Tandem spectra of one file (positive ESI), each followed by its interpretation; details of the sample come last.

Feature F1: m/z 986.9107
209.220 285
212.096 298
320.370 262
586.721 357
601.518 703 C39H69O4+
687.629 999 C45H83O4+
689.644 967 C45H85O4+
711.064 334
Assignment: Level 3: TG 60:3 | C63H116O6 | [M+NH4]+. Eluted at 13.7 min. Energy setting: 23.

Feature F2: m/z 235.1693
135.081 14 C9H11O+ loss of C6H12O
179.107 14 C11H15O2+ loss of C4H8
182.231 11
214.930 10
235.169 999 C15H23O2+ (precursor)
Assignment: Ion formula C15H23O2+; adduct and structure open. Eluted at 13.8 min. Energy setting: 23.
Structure candidates for C15H22O2 [M+H]+, most likely first: 5-methoxy-2,3,4-trimethyl-6-(3-methylbut-2-enyl)phenol, COc1c(C)c(C)c(C)c(O)c1CC=C(C)C (15%) | not listed (85%)

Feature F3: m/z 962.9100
102.128 719
108.005 123
108.085 119
169.839 131
472.438 123
511.378 125
551.503 145 C35H67O4+
557.695 128
577.518 775 C37H69O4+
605.550 248 C39H73O4+
661.611 283 C43H81O4+
663.627 904 C43H83O4+
675.628 218 C44H83O4+
689.642 999 C45H85O4+
Assignment: Ion formula C61H120NO6+; adduct and structure open. Eluted at 13.9 min. Energy setting: 23.

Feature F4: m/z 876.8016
102.128 59 C6H16N+
122.000 42
128.105 40
255.199 49
273.722 41
474.536 47
575.505 83
576.505 55
577.518 999 C37H69O4+
578.522 73
579.529 45
595.752 43
602.521 47
603.533 545 C39H71O4+
Assignment: Lipid: TG 52:2 (C55H102O6, [M+NH4]+). Eluted at 13.9 min. Energy setting: 23.

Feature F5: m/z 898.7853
261.224 54
265.252 48 C18H33O+
342.012 43
534.607 47
552.753 51
583.953 50
599.502 675 C39H67O4+
600.506 136
601.518 999 C39H69O4+
602.521 109
603.535 105 C39H71O4+
738.111 50
863.828 50
881.748 52
Assignment: Lipid: TG 54:5 (C57H100O6, [M+NH4]+). Only the total of carbons and double bonds is known. Eluted at 14.3 min. Energy setting: 23.

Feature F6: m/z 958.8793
102.128 999
115.139 101
253.888 105
386.381 105
420.945 112
654.916 136
808.849 123 C53H110NO3+ loss of C8H6O3
809.653 128
Assignment: Ion formula C61H116NO6+; adduct and structure open. Eluted at 14.6 min. Energy setting: 23.

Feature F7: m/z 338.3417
71.085 18 C5H11+
83.085 21 C6H11+
97.101 16 C7H13+
109.101 14 C8H13+
111.117 17 C8H15+
135.117 15 C10H15+
160.116 15
212.201 16 C13H26NO+ loss of C9H18
256.264 16 C16H34NO+ loss of C6H10
268.262 18
287.747 14
303.304 78 C22H39+ loss of H2O + NH3
321.315 114 C22H41O+ loss of NH3
338.342 999 C22H44NO+ (precursor)
Assignment: C22H44NO+; most likely C22H43NO as [M+H]+. No structure assigned. Eluted at 14.7 min. Energy setting: 23.

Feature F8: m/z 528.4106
57.070 241 C4H9+
89.060 695 C4H9O2+
133.086 655 C6H13O3+
136.111 237
155.056 222 C4H11O6+
177.113 349 C8H17O4+
266.175 529 C15H24NO3+
351.835 240
450.125 242
511.385 999 C26H55O9+ loss of NH3
Assignment: Ion formula C26H58NO9+; adduct and structure open. Eluted at 14.9 min. Energy setting: 23.

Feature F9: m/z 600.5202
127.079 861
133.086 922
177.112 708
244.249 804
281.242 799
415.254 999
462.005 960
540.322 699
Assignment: No annotation. Eluted at 15.1 min. Energy setting: 23.

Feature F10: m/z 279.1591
55.994 106
72.000 118
93.919 113
149.023 999 C8H5O3+ loss of C8H18O
167.034 125 C8H7O4+ loss of C8H16
174.891 100
203.071 97
Assignment: C16H23O4+; most likely C16H22O4 as [M+H]+. No structure assigned. Likely class: Benzene and substituted derivatives. Eluted at 15.2 min. Energy setting: 23.
Structure candidates for C16H22O4 [M+H]+, most likely first: Diisobutyl phthalate, CC(C)COC(=O)c1ccccc1C(=O)OCC(C)C (21%) | Dibutyl phthalate, CCCCOC(=O)c1ccccc1C(=O)OCCCC (6%) | Octyl hydrogen phthalate, CCCCCCCCOC(=O)c1ccccc1C(=O)O (4%) | not listed (69%)

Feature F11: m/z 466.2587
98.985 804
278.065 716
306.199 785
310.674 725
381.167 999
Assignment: Unknown. Eluted at 15.2 min. Energy setting: 23.

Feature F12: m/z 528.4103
89.060 615 C4H9O2+
133.086 818 C6H13O3+
177.112 355 C8H17O4+
190.972 231
213.125 218
229.216 283 C14H29O2+
266.174 459 C15H24NO3+
273.242 482 C16H33O3+
274.979 234
347.131 228
371.228 410 C16H35O9+ loss of C10H23N
464.951 290
494.694 283
511.383 999 C26H55O9+ loss of NH3
Assignment: Ion formula C26H58NO9+; adduct and structure open. Eluted at 15.7 min. Energy setting: 23.

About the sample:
Species: Homo sapiens
Mass spectrometer: Thermo Orbitrap Exploris 240
Run details: material: cultured fibroblast cells; strain: HFF-hTERT fibroblasts; time: 48 hours post infection; treatment: mock infection; infection status: Uninfected
Study: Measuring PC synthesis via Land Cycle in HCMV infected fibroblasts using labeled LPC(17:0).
